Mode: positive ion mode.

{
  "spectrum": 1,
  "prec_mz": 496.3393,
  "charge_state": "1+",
  "peaks": [[60.0812, 3], [86.0965, 18, "C5H12N+"], [104.1069, 79, "C5H14NO+"], [124.9998, 3], [184.0733, 100, "C5H15NO4P+"], [478.3298, 3], [496.3405, 8, "precursor"]]
}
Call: Lipid: LPC 16:0 (C24H50NO7P, [M+H]+). Branching and the place of the chain on the backbone are not determined. It comes off at 6.2 min.

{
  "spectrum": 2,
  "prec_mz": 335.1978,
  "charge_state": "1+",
  "peaks": [[99.8993, 2], [105.0698, 100, "C8H9+"], [106.0730, 3], [243.1349, 9, "C12H15N6+ (loss of C7H8)"], [335.1971, 60, "precursor"]]
}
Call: Ion C19H23N6+, likely [M+H]+ of C19H22N6; structure open. Confidence 0.97. It comes off at 4.6 min.
Ranked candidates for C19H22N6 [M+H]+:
- 2-N,4-N-bis(2-phenylethyl)-1,3,5-triazine-2,4,6-triamine, Nc1nc(NCCc2ccccc2)nc(NCCc2ccccc2)n1: 5%
- Cc1ccccc1CNc1nc(N)nc(NCc2ccccc2C)n1 (in silico): 5%
- Cc1ccc(CNc2nc(N)nc(NCc3ccc(C)cc3)n2)cc1 (in silico): 3%
- none of these: 87%

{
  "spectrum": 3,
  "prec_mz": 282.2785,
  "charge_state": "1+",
  "peaks": [[57.0704, 6, "C4H9+"], [69.0702, 11, "C5H9+"], [71.0860, 10, "C5H11+"], [81.9155, 7], [83.0856, 15, "C6H11+ (loss of C12H25NO)"], [95.0853, 12, "C7H11+ (loss of C11H25NO)"], [97.1009, 10, "C7H13+ (loss of C11H23NO)"], [164.2093, 7], [177.2207, 7], [186.1872, 7], [240.2670, 9], [252.2700, 9], [282.2786, 100, "precursor"]]
}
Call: Ion formula C18H36NO+; adduct and structure open. Confidence 1.00. It comes off at 5.9 min.

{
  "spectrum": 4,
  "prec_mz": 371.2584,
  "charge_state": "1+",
  "peaks": [[81.0701, 6, "C6H9+"], [105.0698, 5, "C8H9+"], [109.1012, 7, "C8H13+"], [111.0293, 4], [121.1008, 5, "C9H13+"], [147.1167, 5, "C11H15+"], [159.1173, 6, "C12H15+"], [335.2376, 21, "C24H31O+ (loss of 2 H2O)"], [345.1039, 4], [353.2470, 42, "C24H33O2+ (loss of H2O)"], [354.2486, 6], [371.2578, 100, "precursor"]]
}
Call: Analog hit: 12-Ketolithocholic acid | CC(CCC(=O)O)C1CCC2C3CCC4CC(O)CCC4(C)C3CC(=O)C12C | [M+H-H2O]+ | delta -2.0157 | -H2. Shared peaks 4, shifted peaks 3. That gives C24H35O3+. The formula is firmer than the structure. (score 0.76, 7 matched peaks). It comes off at 4.9 min.

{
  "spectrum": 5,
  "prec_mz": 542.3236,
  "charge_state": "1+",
  "peaks": [[63.9701, 3], [86.0963, 24, "C5H12N+"], [104.1069, 91, "C5H14NO+"], [109.9073, 3], [124.9996, 4, "C2H6O4P+"], [126.8653, 3], [146.0238, 4], [172.9644, 4], [184.0733, 100, "C5H15NO4P+"], [210.9391, 3], [464.5187, 3], [542.3262, 4, "precursor"]]
}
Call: lysophosphatidylcholine; LPC 20:5; C28H48NO7P; [M+H]+. Double-bond position and branching are not determined. It comes off at 5.8 min.

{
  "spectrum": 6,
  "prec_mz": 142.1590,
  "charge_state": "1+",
  "peaks": [[55.0547, 33, "C4H7+ (loss of C5H13N)"], [57.0703, 16, "C4H9+ (loss of C5H11N)"], [59.9307, 2], [60.9581, 14], [69.0702, 83, "C5H9+ (loss of C4H11N)"], [70.0127, 2], [72.9374, 10], [79.0179, 13], [83.0856, 50, "C6H11+ (loss of C3H9N)"], [84.0890, 2], [88.0232, 13], [90.9474, 2], [97.0076, 15], [102.0129, 3], [113.9634, 7], [118.9428, 3], [118.9675, 23], [120.0236, 66], [131.9735, 2], [142.1589, 100, "precursor"]]
}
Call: Ion formula C9H20N+; adduct and structure open. Confidence 1.00. It comes off at 4.4 min.

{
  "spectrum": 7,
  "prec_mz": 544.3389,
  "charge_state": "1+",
  "peaks": [[60.0812, 6, "C3H10N+"], [86.0965, 25, "C5H12N+"], [104.1069, 88, "C5H14NO+"], [124.9999, 8, "C2H6O4P+"], [184.0733, 100, "C5H15NO4P+"], [544.3405, 7, "precursor"]]
}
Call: [M+H]+ of LPC 20:4, C28H50NO7P (rule-based lipid annotation). It comes off at 6.0 min.

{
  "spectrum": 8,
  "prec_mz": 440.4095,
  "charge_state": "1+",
  "peaks": [[62.0605, 13, "C2H8NO+"], [85.0649, 8, "C5H9O+"], [102.0914, 29, "C5H12NO+"], [179.9568, 6], [238.7873, 6], [283.2633, 52, "C18H35O2+ (loss of C9H19NO)"], [340.3210, 92, "C21H42NO2+ (loss of C6H12O)"], [440.4098, 100, "precursor"]]
}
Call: Ion C27H54NO3+, likely [M+H]+ of C27H53NO3; structure open. Confidence 0.96. It comes off at 7.2 min.
Ranked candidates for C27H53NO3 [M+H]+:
- CCCCCCCCCCCCCCCC(=O)OCCN1C(C)(C)CC(O)CC1(C)C (in silico): 20%
- none of these: 80%

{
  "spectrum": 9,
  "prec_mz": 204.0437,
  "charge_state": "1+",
  "peaks": [[59.9061, 2], [95.0604, 8, "C5H7N2+ (loss of CH3NO3S)"], [122.0712, 13, "C6H8N3+ (loss of H2O3S)"], [124.0870, 11, "C6H10N3+ (loss of SO3)"], [204.0438, 100, "precursor"]]
}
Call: Ion C6H10N3O3S+, likely [M+H]+ of C6H9N3O3S; structure open. Confidence 0.91. It comes off at 2.4 min.

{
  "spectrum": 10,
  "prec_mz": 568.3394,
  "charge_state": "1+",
  "peaks": [[60.0813, 5, "C3H10N+"], [86.0967, 26, "C5H12N+"], [95.9195, 3], [104.1070, 100, "C5H14NO+"], [124.9996, 5, "C2H6O4P+"], [184.0733, 95, "C5H15NO4P+"], [188.0866, 4], [474.0163, 4]]
}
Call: LPC 22:6, C30H50NO7P, [M+H]+; lysophosphatidylcholine by its class-specific fragments. It comes off at 6.1 min.

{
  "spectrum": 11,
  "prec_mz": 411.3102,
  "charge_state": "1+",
  "peaks": [[55.0546, 7, "C4H7+"], [57.8931, 5], [69.0339, 94, "C4H5O+"], [71.0861, 5, "C5H11+"], [73.0287, 6, "C3H5O2+"], [81.0336, 31, "C5H5O+"], [83.0492, 47, "C5H7O+"], [93.0699, 6, "C7H9+"], [95.0857, 7, "C7H11+"], [99.0439, 29, "C5H7O2+"], [111.0440, 11, "C6H7O2+"], [129.0544, 100, "C6H9O3+"], [133.8890, 6], [166.1673, 6], [239.7951, 5], [249.0814, 7], [265.2522, 8, "C18H33O+ (loss of C6H10O4)"], [411.3134, 8, "precursor"]]
}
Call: Ion formula C24H43O5+; adduct and structure open. Confidence 0.93. It comes off at 7.5 min.
Ranked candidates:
- Sorbitan monooleate, CCCCCCCCC=CCCCCCCCC(=O)OCC(O)C1OCC(O)C1O as [M+H-H2O]+: 30%
- CCCCCCCCC=CCCCCCCCC(=O)OC1COC2C(O)COC12 as [M+H]+: 15%
- CCCCCCCCC=CCCCCCCCC(=O)OC(CO)C1OCC(O)C1O as [M+H-H2O]+: 4%
- none of these: 51%

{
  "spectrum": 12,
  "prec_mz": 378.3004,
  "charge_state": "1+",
  "peaks": [[70.0654, 42, "C4H8N+"], [89.0597, 12], [116.0704, 100, "C5H10NO2+"], [272.7124, 6], [311.8975, 7], [378.3016, 10, "precursor"]]
}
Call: Ion formula C23H40NO3+; adduct and structure open. Likely class: Carboxylic acids and derivatives. Confidence 1.00. It comes off at 7.6 min.

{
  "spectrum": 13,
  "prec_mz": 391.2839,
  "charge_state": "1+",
  "peaks": [[81.0699, 8, "C6H9+"], [93.0706, 7, "C7H9+"], [105.0697, 14, "C8H9+"], [107.0855, 9, "C8H11+"], [119.0849, 7, "C9H11+"], [133.1006, 12, "C10H13+"], [145.1008, 13, "C11H13+"], [147.1162, 8, "C11H15+"], [150.0451, 6], [159.1172, 51, "C12H15+"], [161.1329, 14, "C12H17+"], [173.1324, 9, "C13H17+"], [199.1476, 8, "C15H19+ (loss of C9H20O4)"], [213.1643, 8, "C16H21+ (loss of C8H18O4)"], [292.8036, 7], [337.2532, 25, "C24H33O+ (loss of 3 H2O)"], [350.3874, 7], [355.2630, 100, "C24H35O2+ (loss of 2 H2O)"], [356.2649, 13], [373.2739, 42, "C24H37O3+ (loss of H2O)"], [391.2830, 8, "precursor"]]
}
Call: Ion formula C24H39O4+; adduct and structure open. Likely class: Steroids and steroid derivatives. Confidence 0.99. It comes off at 4.7 min.

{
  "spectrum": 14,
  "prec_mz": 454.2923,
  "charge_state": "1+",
  "peaks": [[57.0702, 19, "C4H9+"], [64.0380, 2], [69.0701, 3], [71.0859, 7, "C5H11+"], [74.0432, 2], [81.0700, 7, "C6H9+"], [85.1011, 11, "C6H13+"], [95.0854, 13, "C7H11+"], [109.1009, 5, "C8H13+"], [276.8346, 3], [313.2730, 100, "C19H37O3+ (loss of C2H8NO4P)"], [314.2765, 7], [356.2706, 3]]
}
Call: Level 3: LPE 16:0 | C21H44NO7P | [M+H]+. Branching and the place of the chain on the backbone are not determined. It comes off at 6.1 min.

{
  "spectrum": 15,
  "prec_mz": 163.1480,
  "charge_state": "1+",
  "peaks": [[55.9346, 6], [63.0295, 4], [67.0541, 5, "C5H7+ (loss of C7H12)"], [69.0701, 6, "C5H9+ (loss of C7H10)"], [72.9373, 23], [79.0544, 27, "C6H7+ (loss of C6H12)"], [80.9449, 5], [81.0700, 26, "C6H9+ (loss of C6H10)"], [83.0851, 8, "C6H11+ (loss of C6H8)"], [90.9475, 9], [93.0698, 46, "C7H9+ (loss of C5H10)"], [95.0855, 33, "C7H11+ (loss of C5H8)"], [100.0242, 22], [107.0853, 76, "C8H11+ (loss of C4H8)"], [112.8672, 5], [113.9636, 73], [116.9662, 9], [118.0352, 6], [121.1010, 55, "C9H13+ (loss of C3H6)"], [131.9743, 38], [135.1163, 6, "C10H15+ (loss of C2H4)"], [138.0357, 4], [139.9822, 17], [140.0294, 29], [140.9722, 36], [163.1482, 100, "precursor"]]
}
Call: Ion formula C12H19+; adduct and structure open. Confidence 0.99. It comes off at 4.9 min.

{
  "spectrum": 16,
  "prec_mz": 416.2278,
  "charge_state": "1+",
  "peaks": [[81.0699, 13, "C6H9+"], [102.0909, 8, "C5H12NO+"], [105.8825, 7], [123.1165, 35, "C9H15+"], [145.0490, 7, "C6H9O4+"], [159.0651, 10, "C7H11O4+"], [193.8944, 7], [202.1072, 100, "C9H16NO4+"], [203.1092, 7], [216.1234, 53, "C10H18NO4+"], [256.0851, 7], [336.0837, 8], [371.3461, 7], [394.4365, 7], [416.2284, 40, "precursor"]]
}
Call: Ion C20H34NO8+, likely [M+H]+ of C20H33NO8; structure open. Confidence 0.91. It comes off at 2.7 min.

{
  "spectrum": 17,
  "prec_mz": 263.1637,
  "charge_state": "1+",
  "peaks": [[57.0433, 5], [84.9589, 7], [94.8690, 6], [95.0854, 11, "C7H11+ (loss of C9H12O3)"], [101.0285, 6], [105.0699, 7, "C8H9+ (loss of C8H14O3)"], [119.0853, 7, "C9H11+ (loss of C7H12O3)"], [121.1009, 10, "C9H13+ (loss of C7H10O3)"], [133.1013, 8, "C10H13+ (loss of C6H10O3)"], [149.0960, 100, "C10H13O+ (loss of C6H10O2)"], [186.7968, 8], [245.2276, 10]]
}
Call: Ion formula C16H23O3+; adduct and structure open. Confidence 0.98. It comes off at 5.9 min.

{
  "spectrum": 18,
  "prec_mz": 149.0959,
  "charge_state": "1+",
  "peaks": [[53.0390, 1, "C4H5+ (loss of C6H8O)"], [79.0543, 4, "C6H7+ (loss of C4H6O)"], [90.9032, 2], [91.0541, 4, "C7H7+ (loss of C3H6O)"], [93.0697, 17, "C7H9+ (loss of C3H4O)"], [105.0334, 17, "C7H5O+ (loss of C3H8)"], [105.0698, 8, "C8H9+ (loss of C2H4O)"], [107.0853, 1], [119.0860, 1], [121.0284, 4], [121.0882, 3], [121.1011, 21, "C9H13+ (loss of CO)"], [122.1045, 1], [123.0801, 1, "C8H11O+ (loss of C2H2)"], [149.0960, 100, "precursor"]]
}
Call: Ion formula C10H13O+; adduct and structure open. Confidence 1.00. It comes off at 5.9 min.

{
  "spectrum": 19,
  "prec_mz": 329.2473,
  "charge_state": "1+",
  "peaks": [[67.0542, 10, "C5H7+"], [81.0700, 17, "C6H9+"], [91.0543, 6, "C7H7+"], [93.0699, 13, "C7H9+"], [95.0853, 12, "C7H11+"], [105.0701, 12, "C8H9+"], [107.0856, 6, "C8H11+"], [109.1011, 7, "C8H13+"], [117.0702, 5, "C9H9+"], [119.0857, 12, "C9H11+"], [121.1012, 14, "C9H13+"], [123.1167, 11, "C9H15+"], [131.0855, 12, "C10H11+ (loss of C12H22O2)"], [133.1013, 15, "C10H13+ (loss of C12H20O2)"], [135.1169, 6, "C10H15+ (loss of C12H18O2)"], [145.1013, 14, "C11H13+ (loss of C11H20O2)"], [147.1165, 5, "C11H15+ (loss of C11H18O2)"], [161.1328, 16, "C12H17+ (loss of C10H16O2)"], [163.1480, 5, "C12H19+ (loss of C10H14O2)"], [175.1478, 6, "C13H19+ (loss of C9H14O2)"], [187.1484, 6, "C14H19+ (loss of C8H14O2)"], [193.1224, 5, "C12H17O2+ (loss of C10H16)"], [201.1639, 12, "C15H21+ (loss of C7H12O2)"], [264.8719, 13], [269.2257, 5, "C20H29+ (loss of C2H4O2)"], [293.2253, 4, "C22H29+ (loss of 2 H2O)"], [311.2367, 7, "C22H31O+ (loss of H2O)"], [329.2475, 100, "precursor"]]
}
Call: Ion formula C22H33O2+; adduct and structure open. Confidence 1.00. It comes off at 7.8 min.

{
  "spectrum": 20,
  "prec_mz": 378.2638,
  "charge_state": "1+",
  "peaks": [[168.8076, 5], [343.7390, 6], [360.2536, 26, "C22H34NO3+ (loss of H2O)"], [378.2641, 100, "precursor"]]
}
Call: Ion formula C22H36NO4+; adduct and structure open. Confidence 0.97. It comes off at 4.4 min.
Ranked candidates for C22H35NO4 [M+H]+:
- CCN1CC2(C)CCC(O)C34C1C(CC23)C12CCC(CC14)C(O)(CO)C2O: 11%
- CCN1CC2(C)C(O)CCC34C1C(CC23)C12CCC(CC41)C(O)(CO)C2O: 4%
- none of these: 85%

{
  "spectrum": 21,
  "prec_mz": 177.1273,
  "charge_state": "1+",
  "peaks": [[56.0499, 5], [58.0655, 5], [81.0699, 5, "C6H9+ (loss of C6H8O)"], [88.0213, 6], [91.0544, 18, "C7H7+ (loss of C5H10O)"], [93.0698, 21, "C7H9+ (loss of C5H8O)"], [95.0488, 5, "C6H7O+ (loss of C6H10)"], [97.0647, 23, "C6H9O+ (loss of C6H8)"], [102.0549, 21], [105.0700, 4, "C8H9+ (loss of C4H8O)"], [107.0850, 5, "C8H11+ (loss of C4H6O)"], [117.0695, 5, "C9H9+ (loss of C3H8O)"], [119.0488, 9, "C8H7O+ (loss of C4H10)"], [119.0854, 22, "C9H11+ (loss of C3H6O)"], [121.1014, 5, "C9H13+ (loss of C3H4O)"], [131.0850, 6, "C10H11+ (loss of C2H6O)"], [133.1009, 6, "C10H13+ (loss of C2H4O)"], [135.0435, 5], [135.1167, 7, "C10H15+ (loss of C2H2O)"], [149.1325, 5, "C11H17+ (loss of CO)"], [157.1886, 4], [159.1170, 27, "C12H15+ (loss of H2O)"], [172.9525, 16], [177.1274, 100, "precursor"]]
}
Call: Ion formula C12H17O+; adduct and structure open. Confidence 1.00. It comes off at 4.1 min.

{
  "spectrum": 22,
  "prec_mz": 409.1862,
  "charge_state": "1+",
  "peaks": [[90.9940, 4], [146.0602, 19, "C9H8NO+"], [188.0705, 100, "C11H10NO2+"], [205.0954, 14], [212.8249, 5], [323.9784, 5]]
}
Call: Ion formula C22H25N4O4+; adduct and structure open. Confidence 0.99. It comes off at 0.9 min.
Ranked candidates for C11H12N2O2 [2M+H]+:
- Tryptophan, NC(Cc1c[nH]c2ccccc12)C(=O)O: 30%
- none of these: 70%

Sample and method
Sample origin: Rattus norvegicus
MS platform: Q Exactive
Preparation in this study: Plasma extracted with methanol-water (4:1); reverse-phase C18 LC-MS/MS, positive electrospray, Q Exactive.
Time: day 60
Material: blood plasma
Method: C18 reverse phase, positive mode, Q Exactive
Latitude and longitude as deposited: 40.10 N, 102.50 W
Strain: Sprague-Dawley
Extract: methanol-water (4:1)
Treatment: prebiotic diet
Light cycle: normal light-dark
Dataset: ONR Primary - Rat - plasma
MassIVE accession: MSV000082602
